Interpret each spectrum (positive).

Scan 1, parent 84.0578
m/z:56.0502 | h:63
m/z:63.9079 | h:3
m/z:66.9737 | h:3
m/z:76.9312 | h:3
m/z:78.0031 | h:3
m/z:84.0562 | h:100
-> No annotation. Retention 674 s.

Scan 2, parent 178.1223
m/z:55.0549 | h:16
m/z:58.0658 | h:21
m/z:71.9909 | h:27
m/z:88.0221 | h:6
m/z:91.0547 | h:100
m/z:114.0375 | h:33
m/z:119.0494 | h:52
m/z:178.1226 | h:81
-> Composition C11H16NO+; not identified further. (p = 1.00). Retention 712 s.
Peaks:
178.1226: C11H16NO+ (precursor)
119.0494: C8H7O+ (loss of C3H9N)
91.0547: C7H7+ (loss of C4H9NO)
58.0658: C3H8N+ (loss of C8H8O)
55.0549: C4H7+ (loss of C7H9NO)
Chance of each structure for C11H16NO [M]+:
0.09 trimethyl-(2-oxo-1-phenylethyl)azanium, C[N+](C)(C)C(C=O)c1ccccc1
0.09 (4-formylphenyl)methyl-trimethylazanium, C[N+](C)(C)Cc1ccc(C=O)cc1
0.07 trimethyl(phenacyl)azanium, C[N+](C)(C)CC(=O)c1ccccc1
0.75 something else

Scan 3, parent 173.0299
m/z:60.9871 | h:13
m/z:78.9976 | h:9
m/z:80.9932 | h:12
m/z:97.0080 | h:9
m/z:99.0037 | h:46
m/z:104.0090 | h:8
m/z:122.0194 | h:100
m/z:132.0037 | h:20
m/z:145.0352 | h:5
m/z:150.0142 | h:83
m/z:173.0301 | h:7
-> Unknown. Retention 682 s.

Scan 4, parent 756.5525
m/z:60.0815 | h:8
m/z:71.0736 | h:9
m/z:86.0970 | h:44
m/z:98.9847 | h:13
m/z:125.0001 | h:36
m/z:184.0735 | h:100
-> PC 34:3, C42H78NO8P, [M+H]+; phosphatidylcholine by its class-specific fragments. Retention 732 s.
Peaks:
184.0735: C5H15NO4P+
125.0001: C2H6O4P+
98.9847: H4O4P+
86.0970: C5H12N+
60.0815: C3H10N+

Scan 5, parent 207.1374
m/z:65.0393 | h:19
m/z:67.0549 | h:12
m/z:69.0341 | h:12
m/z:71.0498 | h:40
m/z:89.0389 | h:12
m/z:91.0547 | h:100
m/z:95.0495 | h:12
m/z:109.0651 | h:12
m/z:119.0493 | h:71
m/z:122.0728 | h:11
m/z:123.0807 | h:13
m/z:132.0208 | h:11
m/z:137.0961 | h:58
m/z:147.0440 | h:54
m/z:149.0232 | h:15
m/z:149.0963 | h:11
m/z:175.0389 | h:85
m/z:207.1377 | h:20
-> Composition C13H19O2+; not identified further. (p = 0.99). Retention 674 s.
Peaks:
207.1377: C13H19O2+ (precursor)
149.0963: C10H13O+ (loss of C3H6O)
137.0961: C9H13O+ (loss of C4H6O)
123.0807: C8H11O+ (loss of C5H8O)
122.0728: C8H10O+•
119.0493: C8H7O+ (loss of C5H12O)
109.0651: C7H9O+ (loss of C6H10O)
95.0495: C6H7O+ (loss of C7H12O)
91.0547: C7H7+ (loss of C6H12O2)
89.0389: C7H5+ (loss of C6H14O2)
71.0498: C4H7O+ (loss of C9H12O)
69.0341: C4H5O+ (loss of C9H14O)
67.0549: C5H7+ (loss of C8H12O2)
65.0393: C5H5+ (loss of C8H14O2)

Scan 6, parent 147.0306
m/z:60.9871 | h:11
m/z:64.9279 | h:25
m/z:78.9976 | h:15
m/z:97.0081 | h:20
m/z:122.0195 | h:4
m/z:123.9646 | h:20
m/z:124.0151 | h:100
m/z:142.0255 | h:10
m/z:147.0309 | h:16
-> No annotation. Retention 696 s.

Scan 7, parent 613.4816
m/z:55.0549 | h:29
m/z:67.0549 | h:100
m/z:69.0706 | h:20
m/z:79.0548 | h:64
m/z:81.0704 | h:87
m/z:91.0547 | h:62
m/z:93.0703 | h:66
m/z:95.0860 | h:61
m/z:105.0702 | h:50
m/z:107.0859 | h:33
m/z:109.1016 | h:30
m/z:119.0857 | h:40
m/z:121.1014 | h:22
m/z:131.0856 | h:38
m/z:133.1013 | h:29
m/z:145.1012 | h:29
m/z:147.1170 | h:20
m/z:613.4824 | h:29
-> Ion C39H65O5+, likely [M+H]+ of C39H64O5; structure open. Class: Glycerolipids. (p = 0.98). Retention 676 s.
Peaks:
613.4824: C39H65O5+ (precursor)
147.1170: C11H15+
145.1012: C11H13+
133.1013: C10H13+
131.0856: C10H11+
121.1014: C9H13+
119.0857: C9H11+
109.1016: C8H13+
107.0859: C8H11+
105.0702: C8H9+
95.0860: C7H11+
93.0703: C7H9+
91.0547: C7H7+
81.0704: C6H9+
79.0548: C6H7+
69.0706: C5H9+
67.0549: C5H7+
55.0549: C4H7+

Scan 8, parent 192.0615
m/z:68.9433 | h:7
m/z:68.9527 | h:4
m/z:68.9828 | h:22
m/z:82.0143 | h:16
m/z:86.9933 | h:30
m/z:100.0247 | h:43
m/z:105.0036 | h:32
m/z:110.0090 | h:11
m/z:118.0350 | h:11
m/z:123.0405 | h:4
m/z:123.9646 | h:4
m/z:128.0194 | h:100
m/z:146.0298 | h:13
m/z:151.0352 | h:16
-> Not annotated. Retention 713 s.

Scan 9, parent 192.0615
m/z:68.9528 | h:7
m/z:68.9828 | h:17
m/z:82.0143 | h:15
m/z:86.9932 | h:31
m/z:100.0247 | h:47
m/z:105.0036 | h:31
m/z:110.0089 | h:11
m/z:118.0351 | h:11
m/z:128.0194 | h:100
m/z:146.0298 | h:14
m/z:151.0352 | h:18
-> Not annotated. Retention 690 s.

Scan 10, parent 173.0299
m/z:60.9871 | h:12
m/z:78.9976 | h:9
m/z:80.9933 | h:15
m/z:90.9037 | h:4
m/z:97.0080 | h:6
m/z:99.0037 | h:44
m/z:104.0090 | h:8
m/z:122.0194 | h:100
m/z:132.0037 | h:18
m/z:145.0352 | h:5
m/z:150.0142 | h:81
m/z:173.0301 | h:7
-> No annotation. Retention 666 s.

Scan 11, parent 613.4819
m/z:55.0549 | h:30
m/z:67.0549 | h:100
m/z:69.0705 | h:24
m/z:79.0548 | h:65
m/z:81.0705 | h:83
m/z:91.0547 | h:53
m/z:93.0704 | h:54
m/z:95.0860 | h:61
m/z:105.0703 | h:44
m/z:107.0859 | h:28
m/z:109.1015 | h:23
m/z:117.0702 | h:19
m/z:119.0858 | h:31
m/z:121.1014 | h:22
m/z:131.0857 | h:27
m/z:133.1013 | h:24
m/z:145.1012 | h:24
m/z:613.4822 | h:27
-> Ion C39H65O5+, likely [M+H]+ of C39H64O5; structure open. Class: Glycerolipids. (p = 0.98). Retention 733 s.
Peaks:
613.4822: C39H65O5+ (precursor)
145.1012: C11H13+
133.1013: C10H13+
131.0857: C10H11+
121.1014: C9H13+
119.0858: C9H11+
117.0702: C9H9+
109.1015: C8H13+
107.0859: C8H11+
105.0703: C8H9+
95.0860: C7H11+
93.0704: C7H9+
91.0547: C7H7+
81.0705: C6H9+
79.0548: C6H7+
69.0705: C5H9+
67.0549: C5H7+
55.0549: C4H7+

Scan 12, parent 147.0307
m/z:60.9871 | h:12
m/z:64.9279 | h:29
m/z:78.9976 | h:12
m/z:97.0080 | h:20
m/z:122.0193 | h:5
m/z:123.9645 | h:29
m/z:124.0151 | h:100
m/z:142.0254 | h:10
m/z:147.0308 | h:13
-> Unassigned. Retention 708 s.

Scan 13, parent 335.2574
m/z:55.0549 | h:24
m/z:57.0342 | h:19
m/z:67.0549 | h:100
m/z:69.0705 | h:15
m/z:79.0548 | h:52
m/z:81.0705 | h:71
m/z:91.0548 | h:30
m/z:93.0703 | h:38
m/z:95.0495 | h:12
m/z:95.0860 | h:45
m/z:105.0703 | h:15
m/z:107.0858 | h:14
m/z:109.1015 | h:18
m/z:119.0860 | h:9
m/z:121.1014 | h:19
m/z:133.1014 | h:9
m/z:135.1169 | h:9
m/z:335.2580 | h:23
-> Composition C21H35O3+; not identified further. (p = 1.00). Retention 727 s.
Peaks:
335.2580: C21H35O3+ (precursor)
135.1169: C10H15+
133.1014: C10H13+
121.1014: C9H13+
119.0860: C9H11+
109.1015: C8H13+
107.0858: C8H11+
105.0703: C8H9+
95.0860: C7H11+
95.0495: C6H7O+
93.0703: C7H9+
91.0548: C7H7+
81.0705: C6H9+
79.0548: C6H7+
69.0705: C5H9+
67.0549: C5H7+
57.0342: C3H5O+
55.0549: C4H7+

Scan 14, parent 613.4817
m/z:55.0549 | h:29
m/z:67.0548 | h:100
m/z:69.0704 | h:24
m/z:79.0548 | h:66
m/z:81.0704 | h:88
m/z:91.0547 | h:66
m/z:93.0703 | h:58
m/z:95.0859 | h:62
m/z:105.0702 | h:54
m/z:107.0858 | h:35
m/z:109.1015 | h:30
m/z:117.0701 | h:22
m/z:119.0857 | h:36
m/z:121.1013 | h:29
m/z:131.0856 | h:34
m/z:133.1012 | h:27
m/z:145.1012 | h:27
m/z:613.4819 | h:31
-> Ion C39H65O5+, likely [M+H]+ of C39H64O5; structure open. (p = 0.98). Retention 698 s.
Peaks:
613.4819: C39H65O5+ (precursor)
145.1012: C11H13+
133.1012: C10H13+
131.0856: C10H11+
121.1013: C9H13+
119.0857: C9H11+
117.0701: C9H9+
109.1015: C8H13+
107.0858: C8H11+
105.0702: C8H9+
95.0859: C7H11+
93.0703: C7H9+
91.0547: C7H7+
81.0704: C6H9+
79.0548: C6H7+
69.0704: C5H9+
67.0548: C5H7+
55.0549: C4H7+

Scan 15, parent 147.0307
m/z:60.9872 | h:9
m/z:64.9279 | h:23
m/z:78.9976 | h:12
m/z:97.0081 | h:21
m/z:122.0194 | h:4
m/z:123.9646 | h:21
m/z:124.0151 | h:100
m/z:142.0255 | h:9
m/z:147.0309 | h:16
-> No confident match or formula. Retention 731 s.

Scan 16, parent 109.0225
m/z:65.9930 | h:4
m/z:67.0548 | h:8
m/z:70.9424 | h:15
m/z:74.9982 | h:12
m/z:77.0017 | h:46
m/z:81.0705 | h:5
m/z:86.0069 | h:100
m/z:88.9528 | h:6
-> Unassigned. Retention 680 s.

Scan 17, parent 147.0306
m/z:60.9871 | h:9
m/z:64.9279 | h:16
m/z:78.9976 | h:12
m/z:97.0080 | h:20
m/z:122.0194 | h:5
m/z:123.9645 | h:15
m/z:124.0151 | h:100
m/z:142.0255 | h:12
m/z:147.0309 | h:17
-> Not annotated. Retention 681 s.

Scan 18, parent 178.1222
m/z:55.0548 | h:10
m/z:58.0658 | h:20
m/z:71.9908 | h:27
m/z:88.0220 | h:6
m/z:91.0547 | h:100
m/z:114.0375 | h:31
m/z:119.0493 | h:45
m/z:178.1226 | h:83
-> Composition C11H16NO+; not identified further. (p = 1.00). Retention 682 s.
Peaks:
178.1226: C11H16NO+ (precursor)
119.0493: C8H7O+ (loss of C3H9N)
91.0547: C7H7+ (loss of C4H9NO)
58.0658: C3H8N+ (loss of C8H8O)
55.0548: C4H7+ (loss of C7H9NO)
Chance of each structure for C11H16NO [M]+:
0.09 trimethyl-(2-oxo-1-phenylethyl)azanium, C[N+](C)(C)C(C=O)c1ccccc1
0.09 (4-formylphenyl)methyl-trimethylazanium, C[N+](C)(C)Cc1ccc(C=O)cc1
0.07 trimethyl(phenacyl)azanium, C[N+](C)(C)CC(=O)c1ccccc1
0.75 something else

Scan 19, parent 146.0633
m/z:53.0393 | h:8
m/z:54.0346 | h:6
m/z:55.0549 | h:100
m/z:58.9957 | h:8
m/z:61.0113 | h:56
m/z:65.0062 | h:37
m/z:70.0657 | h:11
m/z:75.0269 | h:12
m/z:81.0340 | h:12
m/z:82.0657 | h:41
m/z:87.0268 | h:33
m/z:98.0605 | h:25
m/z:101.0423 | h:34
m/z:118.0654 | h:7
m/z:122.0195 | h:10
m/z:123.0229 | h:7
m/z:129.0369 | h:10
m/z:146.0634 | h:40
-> Composition C6H12NOS+; not identified further. Class: Sulfoxides. (p = 1.00). Retention 668 s.
Peaks:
146.0634: C6H12NOS+ (precursor)
129.0369: C6H9OS+ (loss of NH3)
101.0423: C5H9S+ (loss of CH3NO)
98.0605: C5H8NO+ (loss of CH4S)
87.0268: C4H7S+ (loss of C2H5NO)
82.0657: C5H8N+ (loss of CH4OS)
81.0340: C5H5O+ (loss of CH7NS)
75.0269: C3H7S+ (loss of C3H5NO)
70.0657: C4H8N+ (loss of C2H4OS)
65.0062: CH5OS+ (loss of C5H7N)
61.0113: C2H5S+ (loss of C4H7NO)
58.9957: C2H3S+ (loss of C4H9NO)
55.0549: C4H7+ (loss of C2H5NOS)
54.0346: C3H4N+ (loss of C3H8OS)
53.0393: C4H5+ (loss of C2H7NOS)

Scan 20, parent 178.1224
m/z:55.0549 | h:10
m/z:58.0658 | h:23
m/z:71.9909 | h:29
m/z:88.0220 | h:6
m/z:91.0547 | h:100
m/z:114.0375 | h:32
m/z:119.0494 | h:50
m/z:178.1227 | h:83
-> Composition C11H16NO+; not identified further. (p = 1.00). Retention 723 s.
Peaks:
178.1227: C11H16NO+ (precursor)
119.0494: C8H7O+ (loss of C3H9N)
91.0547: C7H7+ (loss of C4H9NO)
58.0658: C3H8N+ (loss of C8H8O)
55.0549: C4H7+ (loss of C7H9NO)
Chance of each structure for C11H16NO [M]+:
0.09 trimethyl-(2-oxo-1-phenylethyl)azanium, C[N+](C)(C)C(C=O)c1ccccc1
0.09 (4-formylphenyl)methyl-trimethylazanium, C[N+](C)(C)Cc1ccc(C=O)cc1
0.07 trimethyl(phenacyl)azanium, C[N+](C)(C)CC(=O)c1ccccc1
0.75 something else

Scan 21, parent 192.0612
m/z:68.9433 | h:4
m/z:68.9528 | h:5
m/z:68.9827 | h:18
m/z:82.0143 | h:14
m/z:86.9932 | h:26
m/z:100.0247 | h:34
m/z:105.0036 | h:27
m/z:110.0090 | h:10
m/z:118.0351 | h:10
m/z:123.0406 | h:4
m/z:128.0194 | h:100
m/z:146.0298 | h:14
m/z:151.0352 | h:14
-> Unknown. Retention 702 s.

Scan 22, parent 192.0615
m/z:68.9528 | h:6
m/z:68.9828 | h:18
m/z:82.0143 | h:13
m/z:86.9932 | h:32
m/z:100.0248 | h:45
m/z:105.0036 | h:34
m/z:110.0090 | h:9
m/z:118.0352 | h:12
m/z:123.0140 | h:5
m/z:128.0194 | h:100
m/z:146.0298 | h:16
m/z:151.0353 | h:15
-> Not annotated. Retention 666 s.

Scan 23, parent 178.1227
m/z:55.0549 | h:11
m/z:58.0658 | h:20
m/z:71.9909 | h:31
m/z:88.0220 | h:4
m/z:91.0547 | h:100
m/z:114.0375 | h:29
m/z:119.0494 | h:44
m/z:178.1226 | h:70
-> Composition C11H16NO+; not identified further. (p = 1.00). Retention 671 s.
Peaks:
178.1226: C11H16NO+ (precursor)
119.0494: C8H7O+ (loss of C3H9N)
91.0547: C7H7+ (loss of C4H9NO)
58.0658: C3H8N+ (loss of C8H8O)
55.0549: C4H7+ (loss of C7H9NO)
Chance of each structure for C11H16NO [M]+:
0.09 trimethyl-(2-oxo-1-phenylethyl)azanium, C[N+](C)(C)C(C=O)c1ccccc1
0.09 (4-formylphenyl)methyl-trimethylazanium, C[N+](C)(C)Cc1ccc(C=O)cc1
0.07 trimethyl(phenacyl)azanium, C[N+](C)(C)CC(=O)c1ccccc1
0.75 something else

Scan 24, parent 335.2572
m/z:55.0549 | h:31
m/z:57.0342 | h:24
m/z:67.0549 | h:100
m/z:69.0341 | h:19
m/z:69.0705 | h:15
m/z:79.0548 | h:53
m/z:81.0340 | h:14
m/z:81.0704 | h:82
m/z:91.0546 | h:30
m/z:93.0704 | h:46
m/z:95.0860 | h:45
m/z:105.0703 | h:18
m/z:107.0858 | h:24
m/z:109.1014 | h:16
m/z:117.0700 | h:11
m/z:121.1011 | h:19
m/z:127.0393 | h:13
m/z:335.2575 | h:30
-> Composition C21H35O3+; not identified further. (p = 1.00). Retention 705 s.
Peaks:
335.2575: C21H35O3+ (precursor)
127.0393: C6H7O3+
121.1011: C9H13+
117.0700: C9H9+
109.1014: C8H13+
107.0858: C8H11+
105.0703: C8H9+
95.0860: C7H11+
93.0704: C7H9+
91.0546: C7H7+
81.0704: C6H9+
81.0340: C5H5O+
79.0548: C6H7+
69.0705: C5H9+
69.0341: C4H5O+
67.0549: C5H7+
57.0342: C3H5O+
55.0549: C4H7+

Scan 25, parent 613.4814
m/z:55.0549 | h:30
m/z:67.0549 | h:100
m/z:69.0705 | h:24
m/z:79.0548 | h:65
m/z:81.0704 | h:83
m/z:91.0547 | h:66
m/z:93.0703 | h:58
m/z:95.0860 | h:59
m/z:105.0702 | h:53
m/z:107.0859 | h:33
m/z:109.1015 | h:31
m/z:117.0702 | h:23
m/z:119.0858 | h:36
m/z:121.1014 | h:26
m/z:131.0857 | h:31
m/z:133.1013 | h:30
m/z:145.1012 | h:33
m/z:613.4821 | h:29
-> Ion C39H65O5+, likely [M+H]+ of C39H64O5; structure open. Class: Glycerolipids. (p = 0.98). Retention 687 s.
Peaks:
613.4821: C39H65O5+ (precursor)
145.1012: C11H13+
133.1013: C10H13+
131.0857: C10H11+
121.1014: C9H13+
119.0858: C9H11+
117.0702: C9H9+
109.1015: C8H13+
107.0859: C8H11+
105.0702: C8H9+
95.0860: C7H11+
93.0703: C7H9+
91.0547: C7H7+
81.0704: C6H9+
79.0548: C6H7+
69.0705: C5H9+
67.0549: C5H7+
55.0549: C4H7+

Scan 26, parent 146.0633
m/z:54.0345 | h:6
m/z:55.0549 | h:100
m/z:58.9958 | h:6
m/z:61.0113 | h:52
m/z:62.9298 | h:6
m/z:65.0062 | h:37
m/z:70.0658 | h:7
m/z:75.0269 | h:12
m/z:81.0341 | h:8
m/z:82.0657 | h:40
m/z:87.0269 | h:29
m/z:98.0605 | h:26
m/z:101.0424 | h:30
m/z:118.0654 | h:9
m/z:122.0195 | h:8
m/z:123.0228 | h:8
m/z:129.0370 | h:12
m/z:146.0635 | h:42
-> Composition C6H12NOS+; not identified further. Class: Sulfoxides. (p = 1.00). Retention 726 s.
Peaks:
146.0635: C6H12NOS+ (precursor)
129.0370: C6H9OS+ (loss of NH3)
101.0424: C5H9S+ (loss of CH3NO)
98.0605: C5H8NO+ (loss of CH4S)
87.0269: C4H7S+ (loss of C2H5NO)
82.0657: C5H8N+ (loss of CH4OS)
81.0341: C5H5O+ (loss of CH7NS)
75.0269: C3H7S+ (loss of C3H5NO)
70.0658: C4H8N+ (loss of C2H4OS)
65.0062: CH5OS+ (loss of C5H7N)
61.0113: C2H5S+ (loss of C4H7NO)
58.9958: C2H3S+ (loss of C4H9NO)
55.0549: C4H7+ (loss of C2H5NOS)
54.0345: C3H4N+ (loss of C3H8OS)

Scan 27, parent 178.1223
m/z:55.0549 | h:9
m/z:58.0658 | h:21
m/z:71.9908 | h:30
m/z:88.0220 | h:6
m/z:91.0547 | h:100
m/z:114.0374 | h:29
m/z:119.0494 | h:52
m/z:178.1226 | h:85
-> Composition C11H16NO+; not identified further. (p = 1.00). Retention 697 s.
Peaks:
178.1226: C11H16NO+ (precursor)
119.0494: C8H7O+ (loss of C3H9N)
91.0547: C7H7+ (loss of C4H9NO)
58.0658: C3H8N+ (loss of C8H8O)
55.0549: C4H7+ (loss of C7H9NO)
Chance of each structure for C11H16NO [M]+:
0.09 trimethyl-(2-oxo-1-phenylethyl)azanium, C[N+](C)(C)C(C=O)c1ccccc1
0.09 (4-formylphenyl)methyl-trimethylazanium, C[N+](C)(C)Cc1ccc(C=O)cc1
0.07 trimethyl(phenacyl)azanium, C[N+](C)(C)CC(=O)c1ccccc1
0.75 something else

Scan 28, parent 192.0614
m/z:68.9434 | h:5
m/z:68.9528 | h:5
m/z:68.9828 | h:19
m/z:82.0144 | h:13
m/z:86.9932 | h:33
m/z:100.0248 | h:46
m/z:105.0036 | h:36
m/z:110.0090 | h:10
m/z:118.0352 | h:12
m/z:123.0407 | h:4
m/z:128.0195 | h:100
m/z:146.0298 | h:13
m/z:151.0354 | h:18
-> Unassigned. Retention 725 s.

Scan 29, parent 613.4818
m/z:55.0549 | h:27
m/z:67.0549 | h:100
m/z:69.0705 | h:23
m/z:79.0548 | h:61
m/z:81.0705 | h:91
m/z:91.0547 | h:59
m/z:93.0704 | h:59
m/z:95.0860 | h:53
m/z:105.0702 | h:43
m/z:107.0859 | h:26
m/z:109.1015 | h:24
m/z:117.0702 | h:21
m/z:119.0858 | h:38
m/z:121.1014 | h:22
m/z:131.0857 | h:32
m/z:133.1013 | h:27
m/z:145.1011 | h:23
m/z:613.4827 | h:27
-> Ion C39H65O5+, likely [M+H]+ of C39H64O5; structure open. (p = 0.98). Retention 722 s.
Peaks:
613.4827: C39H65O5+ (precursor)
145.1011: C11H13+
133.1013: C10H13+
131.0857: C10H11+
121.1014: C9H13+
119.0858: C9H11+
117.0702: C9H9+
109.1015: C8H13+
107.0859: C8H11+
105.0702: C8H9+
95.0860: C7H11+
93.0704: C7H9+
91.0547: C7H7+
81.0705: C6H9+
79.0548: C6H7+
69.0705: C5H9+
67.0549: C5H7+
55.0549: C4H7+

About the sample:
Species: Arabidopsis thaliana
Mass spectrometer: Q Exactive
Study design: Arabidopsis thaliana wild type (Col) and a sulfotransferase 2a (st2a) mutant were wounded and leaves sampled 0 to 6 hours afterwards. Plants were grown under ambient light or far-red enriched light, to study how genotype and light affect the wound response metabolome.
Material: leaves
Genotype: wild type (Col)
Time: 3 h after wounding
Method: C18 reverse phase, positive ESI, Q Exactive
Extract: methanol-water (1:1)
Setting: far-red enriched light
Treatment: wounding
Dataset: Athaliana WT mutant 0-6h positive mode
